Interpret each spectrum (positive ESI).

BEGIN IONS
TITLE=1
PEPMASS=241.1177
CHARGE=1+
84.044 7 C4H6NO+
91.054 2
94.065 4
96.044 2
112.075 100 C6H10NO+
114.091 3
122.060 30 C7H8NO+
124.075 1
130.086 1
140.070 2
150.055 20 C8H8NO2+
158.081 19 C7H12NO3+
163.075 2
168.065 44 C8H10NO3+
177.090 1
195.066 1
195.113 9 C10H15N2O2+
196.060 6 C9H10NO4+
205.085 1
223.024 2
223.060 2
223.107 2
241.118 12 C11H17N2O4+ (precursor)
END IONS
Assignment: Composition C11H17N2O4+; not identified further. Likely class: Carboxylic acids and derivatives. Retention time: 1.8 min.

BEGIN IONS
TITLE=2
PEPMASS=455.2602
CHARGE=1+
84.044 6 C4H6NO+
84.081 3
85.028 3
86.096 18 C5H12N+
89.071 4 C3H9N2O+
96.044 3
102.055 2
110.071 3
112.076 6 C6H10NO+
115.086 13 C5H11N2O+
116.070 3
125.096 2
129.065 2
130.065 4 C9H8N+
136.039 2
139.039 4
143.081 20 C6H11N2O2+
147.044 8 C9H7O2+
158.081 3
160.108 4 C6H14N3O2+
163.039 2
182.117 4
197.128 18 C10H17N2O2+
213.122 3
214.118 2
225.123 10 C11H17N2O3+
245.112 2
268.165 37 C13H22N3O3+
294.123 2
296.160 100 C14H22N3O4+
322.176 2
339.202 24 C16H27N4O4+
367.197 71 C17H27N4O5+
410.240 2
411.231 2
438.234 9 C20H32N5O6+
END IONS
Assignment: Ion C20H35N6O6+, likely [M+H]+ of C20H34N6O6; structure open. Retention time: 1.8 min.
Possible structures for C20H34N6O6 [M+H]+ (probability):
- CC(C)CC(NC(=O)C1CCC(=O)N1)C(=O)NC(C)C(=O)NC(C)C(=O)NC(C)C(N)=O (in silico), p=0.14
- CCC(C)C(NC(=O)C1CCC(=O)N1)C(=O)NC(C)C(=O)NC(C)C(=O)NC(C)C(N)=O (in silico), p=0.08
- other, p=0.78

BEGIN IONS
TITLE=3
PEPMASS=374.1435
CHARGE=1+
81.034 6 C5H5O+
84.044 10
84.081 3
85.028 11 C4H5O2+
86.096 27
96.044 8
97.028 4 C5H5O2+
102.055 5
107.049 9 C7H7O+
110.071 3
112.076 4
114.091 9
116.070 3
127.038 4 C6H7O3+
130.049 4
136.062 4
144.102 3
145.028 19 C9H5O2+
145.049 3
148.060 4
149.060 3
150.136 3
158.081 4
158.117 3
166.086 9 C9H12NO2+
167.034 11 C8H7O4+
168.037 7
176.071 3
176.151 3
177.054 100 C10H9O3+
195.065 31 C10H11O4+
212.128 3
238.106 3
239.110 7
356.110 3
356.150 4
END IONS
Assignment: Composition C16H24NO9+; not identified further. Retention time: 1.8 min.

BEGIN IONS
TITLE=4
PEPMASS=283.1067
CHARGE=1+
96.044 12 C5H6NO+
118.065 10 C8H8N+
142.065 1
144.080 15 C10H10N+
146.060 79 C9H8NO+
154.049 1
158.081 2
170.060 5 C11H8NO+
188.070 100 C11H10NO2+
283.105 3 C16H15N2O3+ (precursor)
END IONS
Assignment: Composition C16H15N2O3+; not identified further. Retention time: 1.8 min.
Possible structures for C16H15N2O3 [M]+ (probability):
- O=C(O)C(Cc1c[nH]c2ccccc12)[n+]1cccc(O)c1 (in silico), p=0.23
- other, p=0.77

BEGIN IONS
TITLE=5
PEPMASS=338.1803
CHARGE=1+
79.054 3
81.070 24 C6H9+
83.085 1
85.028 7 C4H5O2+
86.096 1
95.085 13 C7H11+
96.044 2
97.028 2
97.065 50 C6H9O+
111.080 3
123.080 29 C8H11O+
127.039 2
136.039 3
141.091 100 C8H13O2+
144.102 2
145.049 1
159.101 5 C8H15O3+
179.081 2
198.112 1
211.144 1
221.128 8
243.133 1
267.134 1
303.134 1
END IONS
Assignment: Ion C14H28NO8+, likely [M+NH4]+ of C14H24O8; structure open. Retention time: 1.8 min.

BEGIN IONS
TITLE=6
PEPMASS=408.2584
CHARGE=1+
81.070 6 C6H9+
85.028 7 C4H5O2+
85.065 4
86.096 16
91.054 3
93.070 11 C7H9+
95.085 8 C7H11+
96.044 5
97.065 3
99.080 8 C6H11O+
105.070 6 C8H9+
107.085 19 C8H11+
109.101 3
112.075 2
119.085 25 C9H11+
120.081 16
121.101 20 C9H13+
123.117 5 C9H15+
124.075 2
128.070 3
133.101 49 C10H13+
135.117 20 C10H15+
137.096 2
147.117 3
149.132 44 C11H17+
151.112 2
166.122 10 C10H16NO+
167.143 2
175.148 100 C13H19+
177.163 6 C13H21+
193.123 2
193.158 23 C13H21O+
211.169 19 C13H23O2+
233.164 7
307.165 3
324.199 5
END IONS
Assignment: Ion C19H38NO8+, likely [M+NH4]+ of C19H34O8; structure open. Retention time: 1.8 min.

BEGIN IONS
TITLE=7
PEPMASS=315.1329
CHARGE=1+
84.044 1
86.096 5 C5H12N+
87.100 1
88.039 9 C3H6NO2+
90.055 2
96.044 68 C5H6NO+
103.054 6 C8H7+
105.070 11 C8H9+
112.075 4 C6H10NO+
114.091 4 C6H12NO+
118.065 2
120.080 13 C8H10N+
129.070 3 C10H9+
131.049 3 C9H7O+
131.085 1
132.080 1
132.102 1
142.086 1
146.060 5 C9H8NO+
146.096 34 C10H12N+
152.070 2
153.018 1
156.066 1
158.081 5 C7H12NO3+
168.101 1
170.081 3 C8H12NO3+
174.091 9 C11H12NO+
178.086 3
192.101 16 C11H14NO2+
196.060 2
198.075 2
220.096 3
251.138 1
269.127 7 C16H17N2O2+
269.150 2
315.133 100 C17H19N2O4+ (precursor)
END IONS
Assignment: Composition C17H19N2O4+; not identified further. Likely class: Carboxylic acids and derivatives. Retention time: 1.8 min.
Possible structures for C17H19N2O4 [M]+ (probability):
- CC(C(=O)NC(Cc1ccccc1)C(=O)O)[n+]1cccc(O)c1 (in silico), p=0.22
- other, p=0.78

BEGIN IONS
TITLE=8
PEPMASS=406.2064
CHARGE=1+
79.054 4 C6H7+
85.028 14 C4H5O2+
85.065 76 C5H9O+
91.054 3 C7H7+
93.070 5 C7H9+
97.028 4 C5H5O2+
99.080 4 C6H11O+
105.070 5 C8H9+
107.049 3 C7H7O+
107.085 7 C8H11+
111.044 10 C6H7O2+
119.085 10 C9H11+
121.065 7 C8H9O+
121.101 10 C9H13+
125.059 4 C7H9O2+
127.039 5
129.070 3 C10H9+
131.085 39 C10H11+
135.116 4 C10H15+
137.096 4 C9H13O+
145.049 3 C6H9O4+
145.101 20 C11H13+
147.080 3 C10H11O+
147.117 2
149.096 45 C10H13O+
153.054 3
163.111 21 C11H15O+
165.091 10 C10H13O2+
167.106 41 C10H15O2+
173.096 7 C12H13O+
179.106 2
191.106 83 C12H15O2+
197.117 3
209.117 95 C12H17O3+
209.153 4
227.127 100 C12H19O4+
END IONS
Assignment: [M+NH4]+, C18H28O9, OC1C(OCCC=CCC2C(=O)CCC2CC(=O)O)OC(CO)C(O)C1O, 12:4+3O fatty acyl hexoside [level 2] Isomers are not excluded. Class: Lipids and lipid-like molecules / Fatty Acyls. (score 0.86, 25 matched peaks). Retention time: 1.9 min.

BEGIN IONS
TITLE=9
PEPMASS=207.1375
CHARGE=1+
81.070 3
83.049 2
85.065 9 C5H9O+
91.054 3
93.070 7 C7H9+
95.049 3
95.085 100 C7H11+
105.070 9 C8H9+
107.085 15 C8H11+
109.065 4
109.101 3
113.059 6 C6H9O2+
119.085 18 C9H11+
121.101 13 C9H13+
123.080 42 C8H11O+
123.116 4 C9H15+
131.085 4 C10H11+
133.065 3
133.101 4
135.116 7 C10H15+
137.096 4 C9H13O+
147.080 6 C10H11O+
147.116 12 C11H15+
149.096 58 C10H13O+
151.148 3
161.059 4
161.095 3
161.107 3
161.132 16 C12H17+
163.111 2
165.127 12 C11H17O+
171.117 4 C13H15+
174.104 4
179.142 3
189.127 21 C13H17O+
207.137 26 C13H19O2+ (precursor)
END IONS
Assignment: Composition C13H19O2+; not identified further. Retention time: 1.9 min.

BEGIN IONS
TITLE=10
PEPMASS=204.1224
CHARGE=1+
79.054 9 C6H7+
81.034 3
81.070 19 C6H9+
84.044 1
86.096 9
95.085 24 C7H11+
101.023 3
105.070 8 C8H9+
112.075 1
113.079 1
120.081 1
123.080 100 C8H11O+
126.055 1
138.054 1
141.091 33 C8H13O2+
148.075 3
151.075 27 C9H11O2+
158.117 6 C8H16NO2+
159.121 5
160.039 5
162.091 1
169.086 25 C9H13O3+
176.070 1
186.055 2
186.091 1
187.096 61 C9H15O4+
END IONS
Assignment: Composition C9H18NO4+; not identified further. Retention time: 1.9 min.

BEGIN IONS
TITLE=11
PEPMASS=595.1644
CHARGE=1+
294.051 8
295.059 52 C17H11O5+
307.059 35 C18H11O5+
309.074 5
313.069 5 C17H13O6+
321.075 10
325.070 100 C18H13O6+
335.090 10
337.070 60 C19H13O6+
347.091 9
349.070 37
351.086 18
355.080 22 C19H15O7+
361.070 17
363.086 6
365.101 13 C21H17O6+
373.069 6
375.086 10
379.080 62
391.080 35
403.080 31
409.091 40
421.091 25
427.102 29 C22H19O9+
439.101 24
445.091 7 C25H17O8+
457.112 47 C23H21O10+
463.101 8 C25H19O9+
475.120 9
481.112 18 C25H21O10+
499.123 9 C25H23O11+
505.111 6 C27H21O10+
511.122 10 C26H23O11+
523.122 13 C27H23O11+
541.132 13 C27H25O12+
559.144 10 C27H27O13+
END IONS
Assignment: Level 2: Vicenin 2 | C27H30O15 | [M+H]+ | O=c1cc(-c2ccc(O)cc2)oc2c(C3OC(CO)C(O)C(O)C3O)c(O)c(C3OC(CO)C(O)C(O)C3O)c(O)c12 The isomer 5,7-dihydroxy-3-(4-hydroxyphenyl)-6,8-bis[3,4,5-trihydroxy-6-(hydroxymethyl)oxan-2-yl]chromen-4-one (O=c1c(-c2ccc(O)cc2)coc2c(C3OC(CO)C(O)C(O)C3O)c(O)c(C3OC(CO)C(O)C(O)C3O)c(O)c12) fits about as well. (Phenylpropanoids and polyketides / Flavonoids). Retention time: 1.9 min.

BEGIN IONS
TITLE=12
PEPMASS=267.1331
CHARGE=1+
82.065 7 C5H8N+
84.044 2
85.028 2
106.065 2
108.080 3
110.060 1
112.075 53 C6H10NO+
114.091 14 C6H12NO+
120.080 10 C8H10N+
130.086 4 C6H12NO2+
132.080 2
134.060 5 C8H8NO+
148.075 31 C9H10NO+
150.091 3
158.081 100 C7H12NO3+
166.086 2
175.123 1
179.034 1
179.117 11 C10H15N2O+
180.065 3
189.054 1
190.062 3
193.133 15 C11H17N2O+
194.081 39 C10H12NO3+
203.069 4 C12H11O3+
203.118 2
207.028 3
207.112 4
221.045 2
221.128 47 C12H17N2O2+
225.123 3
239.138 17 C12H19N2O3+
249.039 4
249.075 12
249.112 2
267.133 1 C13H19N2O4+ (precursor)
END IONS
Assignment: Ion C13H19N2O4+, likely [M+H]+ of C13H18N2O4; structure open. Retention time: 2.0 min.
Possible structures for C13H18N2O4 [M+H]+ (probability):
- CCNC(=O)CCC(C(=O)O)n1c(C)ccc1C=O (in silico), p=0.11
- other, p=0.89

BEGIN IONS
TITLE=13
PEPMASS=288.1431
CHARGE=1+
91.054 2
102.055 3
105.070 1
107.049 5 C7H7O+
119.049 1
121.065 8 C8H9O+
129.070 2
133.064 1
135.080 2
137.059 3
146.072 1
148.052 2
149.060 1
149.096 2
157.065 2
161.059 85 C10H9O2+
161.096 25 C11H13O+
163.075 13 C10H11O2+
174.067 1
179.070 24 C10H11O3+
181.086 4
183.101 3
189.091 78 C12H13O2+
207.101 100 C12H15O3+
270.075 1
271.117 5 C13H19O6+
END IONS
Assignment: Composition C13H22NO6+; not identified further. Retention time: 2.0 min.

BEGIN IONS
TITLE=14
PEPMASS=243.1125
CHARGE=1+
83.049 1
84.044 25 C4H6NO+
86.096 43
93.070 1
95.049 1
99.044 2
105.070 2
107.085 2
109.065 1
109.101 1
119.085 1
123.080 1
129.065 3
132.102 21
141.054 3
141.065 2
149.096 3
152.058 1
161.096 2
168.081 3
169.049 6
195.091 4 C13H11N2+
197.107 100 C13H13N2+
197.127 16
207.102 1
207.138 3
215.118 4 C13H15N2O+
225.101 1
243.112 28 C14H15N2O2+ (precursor)
END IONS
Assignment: Ion C14H15N2O2+, likely [M+H]+ of C14H14N2O2; structure open. Retention time: 2.0 min.
Possible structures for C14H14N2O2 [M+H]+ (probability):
- 3-phenyl-2-(pyridin-2-ylamino)propanoic acid, O=C(O)C(Cc1ccccc1)Nc1ccccn1, p=0.10
- 3-phenyl-2-(pyridin-4-ylamino)propanoic acid, O=C(O)C(Cc1ccccc1)Nc1ccncc1, p=0.05
- other, p=0.85

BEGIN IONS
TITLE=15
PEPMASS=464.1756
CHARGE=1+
81.034 3
84.044 2
84.081 2
85.028 41 C4H5O2+
86.096 6
87.044 4
91.039 2
96.044 2
97.028 61 C5H5O2+
99.044 3
105.070 2
109.028 4
110.071 1
115.039 45 C5H7O3+
118.086 2
120.081 4
121.028 41 C7H5O2+
123.044 1
127.039 18 C6H7O3+
133.049 9 C5H9O4+
136.076 2
139.039 3
145.049 16 C6H9O4+
153.020 2
153.054 100 C8H9O3+
161.059 1
163.039 2
163.060 2
165.055 1
181.049 2
193.050 2
223.060 3
241.070 4
259.081 2
295.101 1
447.344 3
END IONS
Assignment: Composition C19H30NO12+; not identified further. Likely class: Organooxygen compounds. Retention time: 2.0 min.

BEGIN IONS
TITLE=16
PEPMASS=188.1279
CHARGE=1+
79.054 4 C6H7+
81.070 2
83.086 100 C6H11+
84.044 3
86.060 1
93.070 2
97.101 16 C7H13+
100.112 1
107.085 24 C8H11+
109.101 2
111.080 1
124.112 8
125.096 33 C8H13O+
135.080 13 C9H11O+
142.122 12
152.107 4 C9H14NO+
153.091 10 C9H13O2+
170.117 56 C9H16NO2+
171.101 24 C9H15O3+
188.127 2 C9H18NO3+ (precursor)
END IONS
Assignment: Composition C9H18NO3+; not identified further. Retention time: 2.0 min.

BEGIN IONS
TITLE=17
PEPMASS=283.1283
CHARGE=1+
84.044 2
109.065 2
112.075 100 C6H10NO+
124.112 3
136.075 1
164.070 66 C9H10NO2+
192.066 6 C10H10NO3+
210.076 3
237.123 19 C12H17N2O3+
265.117 3
283.128 4 C13H19N2O5+ (precursor)
END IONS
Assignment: Composition C13H19N2O5+; not identified further. Likely class: Carboxylic acids and derivatives. Retention time: 2.0 min.

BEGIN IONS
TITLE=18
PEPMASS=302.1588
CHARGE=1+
81.033 4 C5H5O+
85.028 100 C4H5O2+
86.096 40
87.044 2
91.039 7 C3H7O3+
96.044 1
97.028 25 C5H5O2+
99.044 5 C5H7O2+
105.070 8 C8H9+
109.028 9 C6H5O2+
115.039 2
127.039 35 C6H7O3+
132.102 4
143.118 6
145.049 47 C6H9O4+
147.080 2
163.060 5 C6H11O5+
171.112 4
180.086 2
189.123 5
231.101 1
249.111 2
256.189 2
267.122 1
284.091 1
285.133 2
END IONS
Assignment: Composition C14H24NO6+; not identified further. Likely class: Organooxygen compounds. Retention time: 2.0 min.

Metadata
Mass spectrometer: Q Exactive
Material: tea stain extract
Run type: standard
Extract: methanol-water (1:1)
Method: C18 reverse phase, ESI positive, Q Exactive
Dataset: phase2 1000 teeth
